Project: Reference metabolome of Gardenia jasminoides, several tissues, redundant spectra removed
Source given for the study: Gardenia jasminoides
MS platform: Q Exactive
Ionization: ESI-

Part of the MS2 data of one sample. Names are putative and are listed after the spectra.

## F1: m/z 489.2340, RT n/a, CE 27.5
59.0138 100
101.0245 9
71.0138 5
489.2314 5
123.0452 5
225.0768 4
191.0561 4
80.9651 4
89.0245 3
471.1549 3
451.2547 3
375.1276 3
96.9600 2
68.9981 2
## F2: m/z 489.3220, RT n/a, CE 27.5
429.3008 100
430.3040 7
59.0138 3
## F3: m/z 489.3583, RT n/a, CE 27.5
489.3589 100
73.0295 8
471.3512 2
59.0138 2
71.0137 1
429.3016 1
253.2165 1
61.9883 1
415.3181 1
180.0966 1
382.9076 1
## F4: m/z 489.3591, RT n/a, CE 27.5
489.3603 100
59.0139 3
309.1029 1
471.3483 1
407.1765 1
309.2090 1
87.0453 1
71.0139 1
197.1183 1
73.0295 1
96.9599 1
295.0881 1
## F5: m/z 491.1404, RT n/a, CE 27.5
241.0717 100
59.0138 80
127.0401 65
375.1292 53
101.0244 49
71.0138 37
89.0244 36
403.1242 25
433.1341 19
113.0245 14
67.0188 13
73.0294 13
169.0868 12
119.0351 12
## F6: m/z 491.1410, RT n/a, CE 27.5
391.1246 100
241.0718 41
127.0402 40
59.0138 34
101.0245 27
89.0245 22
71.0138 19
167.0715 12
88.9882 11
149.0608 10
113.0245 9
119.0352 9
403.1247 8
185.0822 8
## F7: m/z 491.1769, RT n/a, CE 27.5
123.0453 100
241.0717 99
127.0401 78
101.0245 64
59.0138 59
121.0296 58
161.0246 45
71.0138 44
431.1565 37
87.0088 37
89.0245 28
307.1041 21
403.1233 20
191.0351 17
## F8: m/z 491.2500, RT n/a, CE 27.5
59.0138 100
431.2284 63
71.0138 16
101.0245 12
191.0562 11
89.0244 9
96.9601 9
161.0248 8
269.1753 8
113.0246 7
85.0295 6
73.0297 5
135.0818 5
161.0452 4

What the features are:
F1 (489.2340): Composition C23H37O11-; not identified further.
Peaks: 59.0138: C2H3O2-; 71.0138: C3H3O2-; 101.0245: C4H5O3-; 123.0452: C7H7O2-; 191.0561: C7H11O6-; 225.0768: C11H13O5-; 489.2314: C23H37O11- precursor
F2 (489.3220): Composition C29H45O6-; not identified further.
Peaks: 429.3008: C27H41O4- (loss of C2H4O2)
F3 (489.3583): Ion C30H49O5-, likely [M-H]- of C30H50O5; structure open. Likely class: Prenol lipids.
Peaks: 59.0138: C2H3O2-; 71.0137: C3H3O2-; 73.0295: C3H5O2-; 429.3016: C27H41O4- (loss of C3H8O); 489.3589: C30H49O5- precursor
F4 (489.3591): Composition C30H49O5-; not identified further.
Peaks: 59.0139: C2H3O2-; 71.0139: C3H3O2-; 73.0295: C3H5O2-; 87.0453: C4H7O2-; 197.1183: C11H17O3-; 471.3483: C30H47O4- (loss of H2O); 489.3603: C30H49O5- precursor
F5 (491.1404): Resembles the [M+HCOO]- spectrum of gardenoside (COC(=O)C1=COC(OC2OC(CO)C(O)C(O)C2O)C2C1C=CC2(O)CO, m/z 449.1301); the precursor differs by +C2H2O. That gives C19H26O12 ([M+HCOO]-). Treat the relationship as a lead only.
Peaks: 59.0138: C2H3O2-; 67.0188: C4H3O-; 71.0138: C3H3O2-; 89.0244: C3H5O3-; 101.0244: C4H5O3-; 113.0245: C5H5O3-; 119.0351: C4H7O4-; 127.0401: C6H7O3-; 241.0717: C11H13O6-
F6 (491.1410): Composition C20H27O14-; not identified further. Likely class: Prenol lipids.
Peaks: 59.0138: C2H3O2-; 71.0138: C3H3O2-; 88.9882: C2HO4-; 89.0245: C3H5O3-; 101.0245: C4H5O3-; 113.0245: C5H5O3-; 119.0352: C4H7O4-; 127.0402: C6H7O3-; 149.0608: C9H9O2-; 167.0715: C9H11O3-; 185.0822: C9H13O4-; 241.0718: C11H13O6-; 391.1246: C16H23O11- (loss of C4H4O3); 403.1247: C17H23O11- (loss of C3H4O3)
F7 (491.1769): Composition C21H31O13-; not identified further.
Peaks: 59.0138: C2H3O2-; 71.0138: C3H3O2-; 87.0088: C3H3O3-; 89.0245: C3H5O3-; 101.0245: C4H5O3-; 121.0296: C7H5O2-; 123.0453: C7H7O2-; 127.0401: C6H7O3-; 161.0246: C9H5O3-; 191.0351: C10H7O4-; 241.0717: C11H13O6-; 307.1041: C12H19O9- (loss of C9H12O4); 431.1565: C19H27O11- (loss of C2H4O2)
F8 (491.2500): Composition C23H39O11-; not identified further.
Peaks: 59.0138: C2H3O2-; 71.0138: C3H3O2-; 73.0297: C3H5O2-; 85.0295: C4H5O2-; 89.0244: C3H5O3-; 101.0245: C4H5O3-; 113.0246: C5H5O3-; 135.0818: C9H11O-; 161.0248: C9H5O3-; 161.0452: C6H9O5-; 191.0562: C7H11O6-; 431.2284: C21H35O9- (loss of C2H4O2)
